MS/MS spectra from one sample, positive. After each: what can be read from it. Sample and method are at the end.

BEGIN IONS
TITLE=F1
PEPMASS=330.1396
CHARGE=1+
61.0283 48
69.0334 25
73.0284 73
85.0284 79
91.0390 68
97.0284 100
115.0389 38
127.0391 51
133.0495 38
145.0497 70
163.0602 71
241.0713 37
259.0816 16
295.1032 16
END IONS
Ion formula C11H24NO10+; adduct and structure open. Likely class: Organooxygen compounds. Retention 7.9 min. CE 35.
Peak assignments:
- 61.0283 C2H5O2+
- 69.0334 C4H5O+
- 73.0284 C3H5O2+
- 85.0284 C4H5O2+
- 91.0390 C3H7O3+
- 97.0284 C5H5O2+
- 115.0389 C5H7O3+
- 127.0391 C6H7O3+
- 133.0495 C5H9O4+
- 145.0497 C6H9O4+
- 163.0602 C6H11O5+
- 241.0713 C11H13O6+ loss of H11NO4
- 259.0816 C11H15O7+ loss of H9NO3
- 295.1032 C11H19O9+ loss of H2O + NH3

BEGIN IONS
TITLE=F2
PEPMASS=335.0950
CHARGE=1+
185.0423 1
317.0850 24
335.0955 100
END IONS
Ion C11H20NaO10+, likely [M+Na]+ of C11H20O10; structure open. Retention 7.9 min. CE 35.
Possible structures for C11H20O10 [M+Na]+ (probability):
- Gaxilose, O=CC(O)C(O)C(CO)OC1OC(CO)C(O)C(O)C1O: 0.20
- 2-O-b-Galactopyranosyl-xylose, OCC1OC(OC2C(O)OCC(O)C2O)C(O)C(O)C1O: 0.11
- Galactose-beta-1,4-xylose, OCC1OC(OC2COC(O)C(O)C2O)C(O)C(O)C1O: 0.09
- beta-Gal-(1->3)-Ara, OCC1OC(OC2C(O)COC(O)C2O)C(O)C(O)C1O: 0.08
- not listed: 0.52
Peak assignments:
- 185.0423 C6H10NaO5+
- 317.0850 C11H18NaO9+ loss of H2O
- 335.0955 precursor

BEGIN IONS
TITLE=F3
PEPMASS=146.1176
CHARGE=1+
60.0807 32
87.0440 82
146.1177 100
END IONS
Ion formula C7H16NO2+; adduct and structure open. Retention 8.0 min. CE 35.
Peak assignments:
- 60.0807 C3H10N+ loss of C4H6O2
- 87.0440 C4H7O2+ loss of C3H9N
- 146.1177 precursor

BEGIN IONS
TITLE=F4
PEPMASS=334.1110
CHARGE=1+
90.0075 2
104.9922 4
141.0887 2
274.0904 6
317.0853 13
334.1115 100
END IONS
Ion formula C11H21NNaO9+; adduct and structure open. Another ion of the same compound would help confirm this. Retention 8.1 min. CE 35.
Peak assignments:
- 141.0887 C6H14NaO2+
- 274.0904 C9H17NNaO7+ loss of C2H4O2
- 317.0853 C11H18NaO9+ loss of NH3
- 334.1115 precursor

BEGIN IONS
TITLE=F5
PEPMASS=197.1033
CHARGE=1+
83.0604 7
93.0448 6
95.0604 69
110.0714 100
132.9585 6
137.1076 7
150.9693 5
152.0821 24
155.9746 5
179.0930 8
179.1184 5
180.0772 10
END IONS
Ion C8H13N4O2+, likely [M+H]+ of C8H12N4O2; structure open. Likely class: Carboxylic acids and derivatives. Retention 8.1 min. CE 35.
Possible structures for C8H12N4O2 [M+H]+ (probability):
- 2-acetamido-3-(1H-imidazol-5-yl)propanamide, CC(=O)NC(Cc1cnc[nH]1)C(N)=O: 0.43
- N-acetyl-2-amino-3-(1H-imidazol-5-yl)propanamide, CC(=O)NC(=O)C(N)Cc1cnc[nH]1: 0.32
- not listed: 0.25
Peak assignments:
- 83.0604 C4H7N2+
- 93.0448 C5H5N2+
- 95.0604 C5H7N2+
- 110.0714 C5H8N3+ loss of C3H5NO2
- 152.0821 C7H10N3O+ loss of CH3NO
- 179.0930 C8H11N4O+ loss of H2O
- 180.0772 C8H10N3O2+ loss of NH3

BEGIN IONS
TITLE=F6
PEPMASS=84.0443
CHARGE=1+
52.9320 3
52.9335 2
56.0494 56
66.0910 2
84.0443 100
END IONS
Ion formula C4H6NO+; adduct and structure open. May be an in-source fragment. Retention 8.2 min. CE 35.
Peak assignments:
- 56.0494 C3H6N+ loss of CO
- 84.0443 precursor

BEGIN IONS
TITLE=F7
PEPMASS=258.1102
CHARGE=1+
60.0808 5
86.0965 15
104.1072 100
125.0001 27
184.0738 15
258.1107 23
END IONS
Neutral formula C8H20NO6P ([M+H]+); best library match Glycero-3-phosphocholine, SMILES C[N+](C)(C)CCOP(=O)([O-])OCC(O)CO. Retention 8.2 min. CE 35.
Peak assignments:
- 60.0808 C3H10N+
- 86.0965 C5H12N+
- 104.1072 C5H14NO+
- 125.0001 C2H6O4P+
- 184.0738 C5H15NO4P+ loss of C3H6O2
- 258.1107 precursor

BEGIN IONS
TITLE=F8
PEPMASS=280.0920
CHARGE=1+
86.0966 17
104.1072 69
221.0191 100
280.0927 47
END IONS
C8H20NO6P, seen as [M+Na]+; assigned to Glycero-3-phosphocholine, C[N+](C)(C)CCOP(=O)([O-])OCC(O)CO. Retention 8.2 min. CE 35.
Possible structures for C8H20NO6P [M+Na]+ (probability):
- Glycero-3-phosphocholine, C[N+](C)(C)CCOP(=O)([O-])OCC(O)CO: 0.98
- not listed: 0.02
Peak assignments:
- 86.0966 C5H12N+
- 104.1072 C5H14NO+ choline
- 221.0191 C5H11NaO6P+ loss of C3H9N
- 280.0927 precursor

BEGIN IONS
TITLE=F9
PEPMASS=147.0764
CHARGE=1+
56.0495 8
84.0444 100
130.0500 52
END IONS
Glutamine, C5H10N2O3, [M+H]+, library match (level 2). SMILES N=C(O)CCC(N)C(=O)O. Retention 8.2 min. CE 35.
Peak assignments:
- 56.0495 C3H6N+ loss of C2H5NO3
- 84.0444 C4H6NO+ loss of CH5NO2
- 130.0500 C5H8NO3+ loss of NH3

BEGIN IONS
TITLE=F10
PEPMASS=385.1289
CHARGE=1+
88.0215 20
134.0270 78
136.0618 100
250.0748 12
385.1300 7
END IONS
Putatively S-adenosylhomocysteine (C14H20N6O5S, [M+H]+): Nc1ncnc2c1ncn2C1OC(CSCCC(N)C(=O)O)C(O)C1O. Retention 8.4 min. CE 35.
Peak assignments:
- 88.0215 C3H6NS+
- 134.0270 C4H8NO2S+
- 136.0618 C5H6N5+ protonated adenine
- 385.1300 precursor

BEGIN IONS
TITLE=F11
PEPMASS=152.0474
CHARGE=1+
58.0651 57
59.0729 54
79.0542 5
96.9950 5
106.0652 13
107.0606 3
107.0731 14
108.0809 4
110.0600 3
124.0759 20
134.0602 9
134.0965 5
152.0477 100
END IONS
Ion formula C6H11KNO+; adduct and structure open. Another ion of the same compound would help confirm this. Retention 8.5 min. CE 35.
Peak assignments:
- 58.0651 C3H8N+ loss of C3H3KO
- 79.0542 C6H7+ loss of H4KNO
- 152.0477 precursor

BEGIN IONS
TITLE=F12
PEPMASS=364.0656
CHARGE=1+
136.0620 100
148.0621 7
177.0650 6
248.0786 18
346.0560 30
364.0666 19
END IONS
Ion C10H15N5O8P+, likely [M+H]+ of C10H14N5O8P; structure open. Retention 8.5 min. CE 35.
Possible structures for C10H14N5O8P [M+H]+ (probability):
- Fosdenopterin, Nc1nc2c(c(=O)[nH]1)NC1C(N2)OC2COP(=O)(O)OC2C1(O)O: 0.07
- Nc1ncnc2c1ncn2C1(O)OC(COP(=O)(O)O)C(O)C1O (in silico): 0.03
- not listed: 0.90
Peak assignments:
- 136.0620 C5H6N5+
- 148.0621 C6H6N5+
- 177.0650 C9H9N2O2+
- 248.0786 C8H15N3O4P+
- 364.0666 precursor

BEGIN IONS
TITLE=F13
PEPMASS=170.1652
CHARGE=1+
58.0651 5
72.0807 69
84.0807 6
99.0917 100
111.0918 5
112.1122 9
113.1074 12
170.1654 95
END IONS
Ion C9H20N3+, likely [M+H]+ of C9H19N3; structure open. Retention 8.6 min. CE 35.
Peak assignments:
- 58.0651 C3H8N+
- 72.0807 C4H10N+ loss of C5H10N2
- 84.0807 C5H10N+ loss of C4H10N2
- 99.0917 C5H11N2+ loss of C4H9N
- 111.0918 C6H11N2+ loss of C3H9N
- 112.1122 C7H14N+ loss of C2H6N2
- 113.1074 C6H13N2+ loss of C3H7N
- 170.1654 precursor

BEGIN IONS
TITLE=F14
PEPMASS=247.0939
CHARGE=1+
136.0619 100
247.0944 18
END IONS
Ion formula C10H11N6O2+; adduct and structure open. Retention 8.6 min. CE 35.
Possible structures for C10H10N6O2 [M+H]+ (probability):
- Nc1ncnc2c1ncn2C1CCC(=O)NC1=O (in silico): 0.09
- O=C1CCC(C(=O)Nc2ncnc3nc[nH]c23)N1 (in silico): 0.06
- not listed: 0.85
Peak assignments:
- 136.0619 C5H6N5+
- 247.0944 precursor

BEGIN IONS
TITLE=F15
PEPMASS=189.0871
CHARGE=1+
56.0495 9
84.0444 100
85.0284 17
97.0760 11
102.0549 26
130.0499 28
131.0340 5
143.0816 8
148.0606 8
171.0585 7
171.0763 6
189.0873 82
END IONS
Ion C7H13N2O4+, likely [M+H]+ of C7H12N2O4; structure open. Retention 8.6 min. CE 35.
Possible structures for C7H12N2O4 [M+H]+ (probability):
- 2-(1-aminoethylideneamino)pentanedioic acid, CC(N)=NC(CCC(=O)O)C(=O)O: 0.39
- 2-(ethyldiazenyl)pentanedioic acid, CCN=NC(CCC(=O)O)C(=O)O: 0.06
- 2-(methyliminomethylamino)pentanedioic acid, CN=CNC(CCC(=O)O)C(=O)O: 0.05
- not listed: 0.50
Peak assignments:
- 56.0495 C3H6N+
- 84.0444 C4H6NO+
- 85.0284 C4H5O2+
- 97.0760 C5H9N2+ loss of C2H4O4
- 102.0549 C4H8NO2+ loss of C3H5NO2
- 130.0499 C5H8NO3+ loss of C2H5NO
- 131.0340 C5H7O4+ loss of C2H6N2
- 143.0816 C6H11N2O2+ loss of CH2O2
- 148.0606 C5H10NO4+ loss of C2H3N
- 171.0763 C7H11N2O3+ loss of H2O
- 189.0873 precursor

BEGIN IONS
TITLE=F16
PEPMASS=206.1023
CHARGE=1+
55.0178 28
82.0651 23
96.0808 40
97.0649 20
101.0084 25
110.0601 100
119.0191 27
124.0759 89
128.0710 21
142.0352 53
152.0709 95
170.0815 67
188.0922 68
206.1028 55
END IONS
Ion C8H16NO5+, likely [M+H]+ of C8H15NO5; structure open. Retention 8.6 min. CE 35.
Possible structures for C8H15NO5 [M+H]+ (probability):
- NC(CCC(=O)O)C(O)CCC(=O)O (in silico): 0.06
- 3-amino-4-hydroxyoctanedioic acid, NC(CC(=O)O)C(O)CCCC(=O)O: 0.03
- NC(CCCC(=O)O)C(O)CC(=O)O (in silico): 0.03
- not listed: 0.88
Peak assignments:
- 55.0178 C3H3O+
- 82.0651 C5H8N+
- 96.0808 C6H10N+
- 97.0649 C6H9O+
- 110.0601 C6H8NO+ loss of C2H8O4
- 124.0759 C7H10NO+ loss of CH6O4
- 128.0710 C6H10NO2+ loss of C2H6O3
- 152.0709 C8H10NO2+ loss of 3 H2O
- 170.0815 C8H12NO3+ loss of 2 H2O
- 188.0922 C8H14NO4+ loss of H2O
- 206.1028 precursor

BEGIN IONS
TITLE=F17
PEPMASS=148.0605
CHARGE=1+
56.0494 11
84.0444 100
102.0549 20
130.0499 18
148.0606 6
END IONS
C5H9NO4, seen as [M+H]+. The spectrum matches glutamic acid, NC(CCC(=O)O)C(=O)O (MSI level 2). Retention 8.7 min. CE 35.
Peak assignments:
- 56.0494 C3H6N+ loss of C2H4O4
- 84.0444 C4H6NO+ loss of CH2O2 + H2O
- 102.0549 C4H8NO2+ loss of CH2O2
- 130.0499 C5H8NO3+ loss of H2O
- 148.0606 precursor

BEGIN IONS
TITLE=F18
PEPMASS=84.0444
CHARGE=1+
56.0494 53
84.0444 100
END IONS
Ion formula C4H6NO+; adduct and structure open. May be an in-source fragment. Retention 8.7 min. CE 35.
Peak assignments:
- 56.0494 C3H6N+ loss of CO
- 84.0444 precursor

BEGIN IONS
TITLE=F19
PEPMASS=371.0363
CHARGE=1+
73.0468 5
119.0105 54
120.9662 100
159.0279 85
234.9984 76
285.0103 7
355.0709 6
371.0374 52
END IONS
Putatively Inosine-5'-monophosphate (C10H13N4O8P, [M+Na]+): O=c1[nH]cnc2c1ncn2C1OC(COP(=O)(O)O)C(O)C1O. Retention 8.7 min. CE 35.
Peak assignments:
- 119.0105 C5H4NaO2+
- 371.0374 precursor

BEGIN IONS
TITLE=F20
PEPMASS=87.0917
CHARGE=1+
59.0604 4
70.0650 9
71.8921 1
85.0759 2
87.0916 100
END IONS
Ion C4H11N2+, likely [M+H]+ of C4H10N2; structure open. Retention 8.8 min. CE 35.
Possible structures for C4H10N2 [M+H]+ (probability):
- Piperazine, C1CNCCN1: 0.09
- pyrrolidin-3-amine, NC1CCNC1: 0.09
- not listed: 0.82
Peak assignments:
- 59.0604 C2H7N2+ loss of C2H4
- 70.0650 C4H8N+ loss of NH3
- 87.0916 precursor

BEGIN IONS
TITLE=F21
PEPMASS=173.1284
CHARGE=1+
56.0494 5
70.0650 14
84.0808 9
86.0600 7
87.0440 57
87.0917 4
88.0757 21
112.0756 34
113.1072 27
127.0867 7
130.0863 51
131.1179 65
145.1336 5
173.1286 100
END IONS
Ion formula C8H17N2O2+; adduct and structure open. Retention 8.9 min. CE 35.
Peak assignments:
- 56.0494 C3H6N+
- 70.0650 C4H8N+
- 84.0808 C5H10N+ loss of C3H7NO2
- 86.0600 C4H8NO+ loss of C4H9NO
- 87.0440 C4H7O2+ loss of C4H10N2
- 87.0917 C4H11N2+ loss of C4H6O2
- 88.0757 C4H10NO+ loss of C4H7NO
- 112.0756 C6H10NO+ loss of C2H7NO
- 113.1072 C6H13N2+ loss of C2H4O2
- 127.0867 C6H11N2O+ loss of C2H6O
- 130.0863 C6H12NO2+ loss of C2H5N
- 131.1179 C6H15N2O+ loss of C2H2O
- 145.1336 C7H17N2O+ loss of CO
- 173.1286 precursor

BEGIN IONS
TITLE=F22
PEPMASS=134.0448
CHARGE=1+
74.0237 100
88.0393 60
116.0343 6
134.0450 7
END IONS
C4H7NO4, seen as [M+H]+; assigned to Aspartic acid, NC(CC(=O)O)C(=O)O. Retention 8.9 min. CE 35.
Possible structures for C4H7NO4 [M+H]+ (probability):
- Aspartic acid, NC(CC(=O)O)C(=O)O: 0.97
- not listed: 0.03
Peak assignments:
- 74.0237 C2H4NO2+ loss of C2H4O2
- 88.0393 C3H6NO2+ loss of CH2O2
- 116.0343 C4H6NO3+ loss of H2O
- 134.0450 precursor

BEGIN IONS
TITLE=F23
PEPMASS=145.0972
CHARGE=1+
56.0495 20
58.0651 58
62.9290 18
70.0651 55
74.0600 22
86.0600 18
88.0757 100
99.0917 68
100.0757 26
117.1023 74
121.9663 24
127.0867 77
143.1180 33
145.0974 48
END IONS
Ion C6H13N2O2+, likely [M+H]+ of C6H12N2O2; structure open. Retention 8.9 min. CE 35.
Possible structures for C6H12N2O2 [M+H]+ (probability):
- 1-(2-hydroxyethyl)piperazin-2-one, O=C1CNCCN1CCO: 0.34
- 4-(2-hydroxyethyl)piperazin-2-one, O=C1CN(CCO)CCN1: 0.10
- not listed: 0.56
Peak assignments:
- 56.0495 C3H6N+ loss of C3H7NO2
- 58.0651 C3H8N+ loss of C3H5NO2
- 70.0651 C4H8N+ loss of C2H5NO2
- 74.0600 C3H8NO+ loss of C3H5NO
- 86.0600 C4H8NO+ loss of C2H5NO
- 88.0757 C4H10NO+ loss of C2H3NO
- 99.0917 C5H11N2+ loss of CH2O2
- 100.0757 C5H10NO+ loss of CH3NO
- 117.1023 C5H13N2O+ loss of CO
- 127.0867 C6H11N2O+ loss of H2O
- 145.0974 precursor

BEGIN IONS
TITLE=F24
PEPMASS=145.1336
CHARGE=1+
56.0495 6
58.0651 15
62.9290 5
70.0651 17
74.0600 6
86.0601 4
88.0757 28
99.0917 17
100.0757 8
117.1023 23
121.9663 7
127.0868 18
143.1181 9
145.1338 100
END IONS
Ion C7H17N2O+, likely [M+H]+ of C7H16N2O; structure open. Retention 8.9 min. CE 35.
Possible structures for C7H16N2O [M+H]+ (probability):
- 2-(4-methylpiperazin-1-yl)ethanol, CN1CCN(CCO)CC1: 0.50
- 2-(1,4-diazepan-1-yl)ethanol, OCCN1CCCNCC1: 0.09
- not listed: 0.41
Peak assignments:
- 56.0495 C3H6N+ loss of C4H11NO
- 58.0651 C3H8N+ loss of C4H9NO
- 70.0651 C4H8N+ loss of C3H9NO
- 74.0600 C3H8NO+ loss of C4H9N
- 86.0601 C4H8NO+ loss of C3H9N
- 88.0757 C4H10NO+ loss of C3H7N
- 99.0917 C5H11N2+ loss of C2H6O
- 100.0757 C5H10NO+ loss of C2H7N
- 117.1023 C5H13N2O+ loss of C2H4
- 145.1338 precursor

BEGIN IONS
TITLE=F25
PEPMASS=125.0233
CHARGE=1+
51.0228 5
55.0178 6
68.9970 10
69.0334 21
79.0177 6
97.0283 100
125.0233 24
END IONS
Ion formula C6H5O3+; adduct and structure open. May be an in-source fragment. Retention 9.0 min. CE 35.
Peak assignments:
- 51.0228 C4H3+ loss of C2H2O3
- 55.0178 C3H3O+ loss of C3H2O2
- 68.9970 C3HO2+ loss of C3H4O
- 69.0334 C4H5O+ loss of C2O2
- 79.0177 C5H3O+ loss of CH2O2
- 97.0283 C5H5O2+ loss of CO
- 125.0233 precursor

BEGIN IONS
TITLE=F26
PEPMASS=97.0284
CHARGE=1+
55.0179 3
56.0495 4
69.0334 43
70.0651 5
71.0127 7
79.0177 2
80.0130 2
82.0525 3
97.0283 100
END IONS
Level 4: C5H5O2+. Co-elutes with F25, which gives this ion as a fragment: possibly formed in the source. Retention 9.0 min. CE 35.
Peak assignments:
- 55.0179 C3H3O+ loss of C2H2O
- 69.0334 C4H5O+ loss of CO
- 71.0127 C3H3O2+ loss of C2H2
- 79.0177 C5H3O+ loss of H2O
- 97.0283 precursor

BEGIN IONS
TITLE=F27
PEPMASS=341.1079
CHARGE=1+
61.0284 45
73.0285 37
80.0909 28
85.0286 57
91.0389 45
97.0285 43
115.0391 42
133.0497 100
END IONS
Ion formula C12H21O11+; adduct and structure open. Retention 9.1 min. CE 35.
Possible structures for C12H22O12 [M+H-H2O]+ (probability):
- Lactobionic acid, O=C(O)C(O)C(O)C(OC1OC(CO)C(O)C(O)C1O)C(O)CO: 0.26
- melibionic acid, O=C(O)C(O)C(O)C(O)C(O)COC1OC(CO)C(O)C(O)C1O: 0.05
- not listed: 0.69
Peak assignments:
- 61.0284 C2H5O2+
- 73.0285 C3H5O2+
- 85.0286 C4H5O2+
- 91.0389 C3H7O3+
- 97.0285 C5H5O2+
- 115.0391 C5H7O3+
- 133.0497 C5H9O4+

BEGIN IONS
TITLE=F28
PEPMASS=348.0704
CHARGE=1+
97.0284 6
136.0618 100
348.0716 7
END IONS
Ion formula C10H15N5O7P+; adduct and structure open. May be an in-source fragment. Retention 9.1 min. CE 35.
Peak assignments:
- 97.0284 C5H5O2+
- 136.0618 C5H6N5+
- 348.0716 precursor

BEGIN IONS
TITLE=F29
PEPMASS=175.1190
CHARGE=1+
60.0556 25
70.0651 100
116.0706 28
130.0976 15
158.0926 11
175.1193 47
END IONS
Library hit: Arginine; C6H14N4O2; [M+H]+; N=C(N)NCCCC(N)C(=O)O. Retention 9.1 min. CE 35.
Peak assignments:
- 70.0651 C4H8N+
- 116.0706 C5H10NO2+ loss of CH5N3
- 130.0976 C5H12N3O+ loss of CH3NO
- 158.0926 C6H12N3O2+ loss of NH3
- 175.1193 precursor

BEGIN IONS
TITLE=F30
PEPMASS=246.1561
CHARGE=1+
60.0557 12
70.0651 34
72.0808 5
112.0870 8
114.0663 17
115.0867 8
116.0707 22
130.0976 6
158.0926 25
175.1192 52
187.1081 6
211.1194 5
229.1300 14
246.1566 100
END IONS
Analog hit: C4:0 N-Acyl Arginine | CCCC(=O)NC(CCCN=C(N)N)C(=O)O | [M+H]+ | delta +0.9952 | +N -CH. So [M+H]+ of C9H19N5O3. The scaffold is a hypothesis. Retention 9.2 min. CE 35.
Peak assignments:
- 70.0651 C4H8N+
- 72.0808 C4H10N+
- 112.0870 C5H10N3+
- 114.0663 C4H8N3O+
- 115.0867 C5H11N2O+
- 116.0707 C5H10NO2+
- 130.0976 C5H12N3O+
- 158.0926 C6H12N3O2+ loss of C3H8N2O
- 175.1192 C6H15N4O2+ loss of C3H5NO
- 187.1081 C8H15N2O3+ loss of CH5N3
- 211.1194 C9H15N4O2+ loss of H2O + NH3
- 229.1300 C9H17N4O3+ loss of NH3
- 246.1566 precursor

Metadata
Sample origin: Homo sapiens
Instrument: Thermo Orbitrap Fusion Lumos Tribrid
This injection: material: pre-infusion CD19 CAR-T cells; method: HILIC positive mode; clinical group: leukemia; outcome: Long term responders; sample source: CAR-T cells
Title: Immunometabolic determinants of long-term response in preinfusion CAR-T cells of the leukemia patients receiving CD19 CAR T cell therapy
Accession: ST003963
